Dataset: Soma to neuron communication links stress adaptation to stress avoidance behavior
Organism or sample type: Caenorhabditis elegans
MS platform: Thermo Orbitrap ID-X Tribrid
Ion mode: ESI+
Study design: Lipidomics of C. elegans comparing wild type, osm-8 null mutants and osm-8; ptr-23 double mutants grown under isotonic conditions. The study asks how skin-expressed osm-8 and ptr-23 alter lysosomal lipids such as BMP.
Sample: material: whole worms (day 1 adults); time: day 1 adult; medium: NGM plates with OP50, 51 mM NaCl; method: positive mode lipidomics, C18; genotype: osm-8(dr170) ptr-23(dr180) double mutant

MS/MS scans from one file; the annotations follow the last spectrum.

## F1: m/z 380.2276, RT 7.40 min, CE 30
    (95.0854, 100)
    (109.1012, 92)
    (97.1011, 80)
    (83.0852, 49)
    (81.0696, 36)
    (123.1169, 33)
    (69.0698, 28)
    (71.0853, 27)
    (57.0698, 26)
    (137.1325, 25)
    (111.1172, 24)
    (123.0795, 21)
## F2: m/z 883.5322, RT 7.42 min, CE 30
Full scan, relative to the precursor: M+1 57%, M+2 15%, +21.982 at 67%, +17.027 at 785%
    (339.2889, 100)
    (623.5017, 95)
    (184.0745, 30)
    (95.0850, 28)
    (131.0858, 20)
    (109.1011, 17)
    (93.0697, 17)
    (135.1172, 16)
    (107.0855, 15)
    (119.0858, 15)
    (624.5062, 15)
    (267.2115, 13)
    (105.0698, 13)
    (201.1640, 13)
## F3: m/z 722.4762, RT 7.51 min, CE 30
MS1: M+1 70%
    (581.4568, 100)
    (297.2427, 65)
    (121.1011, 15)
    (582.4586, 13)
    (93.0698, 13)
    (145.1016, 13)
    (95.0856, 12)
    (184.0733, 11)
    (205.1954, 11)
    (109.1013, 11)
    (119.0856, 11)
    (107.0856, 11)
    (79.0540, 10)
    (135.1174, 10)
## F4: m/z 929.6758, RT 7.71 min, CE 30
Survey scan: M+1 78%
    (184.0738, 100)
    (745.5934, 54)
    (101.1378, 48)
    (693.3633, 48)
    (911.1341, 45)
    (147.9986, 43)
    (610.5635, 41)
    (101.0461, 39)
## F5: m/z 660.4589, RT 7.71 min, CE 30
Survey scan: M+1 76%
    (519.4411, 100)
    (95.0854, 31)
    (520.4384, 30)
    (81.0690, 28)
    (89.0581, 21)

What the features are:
F1 (380.2276): Ion formula C17H34NO8+; adduct and structure open. Another ion of the same compound would help confirm this.
Annotated peaks: 57.0698 C4H9+; 69.0698 C5H9+; 71.0853 C5H11+; 81.0696 C6H9+; 83.0852 C6H11+; 95.0854 C7H11+; 97.1011 C7H13+; 109.1012 C8H13+; 111.1172 C8H15+; 123.0795 C8H11O+; 123.1169 C9H15+; 137.1325 C10H17+
F2 (883.5322): Likely formula C47H79O13P ([M+H]+, ion C47H80O13P+).
Annotated peaks: 93.0697 C7H9+; 95.0850 C7H11+; 105.0698 C8H9+; 107.0855 C8H11+; 109.1011 C8H13+; 119.0858 C9H11+; 131.0858 C10H11+; 135.1172 C10H15+; 201.1640 C15H21+; 339.2889 C21H39O3+; 623.5017 C41H67O4+
F3 (722.4762): Ion formula C40H69NO8P+; adduct and structure open.
Annotated peaks: 79.0540 C6H7+; 93.0698 C7H9+; 95.0856 C7H11+; 107.0856 C8H11+; 109.1013 C8H13+; 119.0856 C9H11+; 121.1011 C9H13+; 135.1174 C10H15+; 145.1016 C11H13+; 184.0733 C5H15NO4P+; 205.1954 C15H25+; 297.2427 C18H33O3+; 581.4568 C38H61O4+
F4 (929.6758): No confident match or formula.
F5 (660.4589): Level 3: PE 30:2 | C35H66NO8P | [M+H]+.
Annotated peaks: 81.0690 C6H9+; 95.0854 C7H11+; 519.4411 C33H59O4+
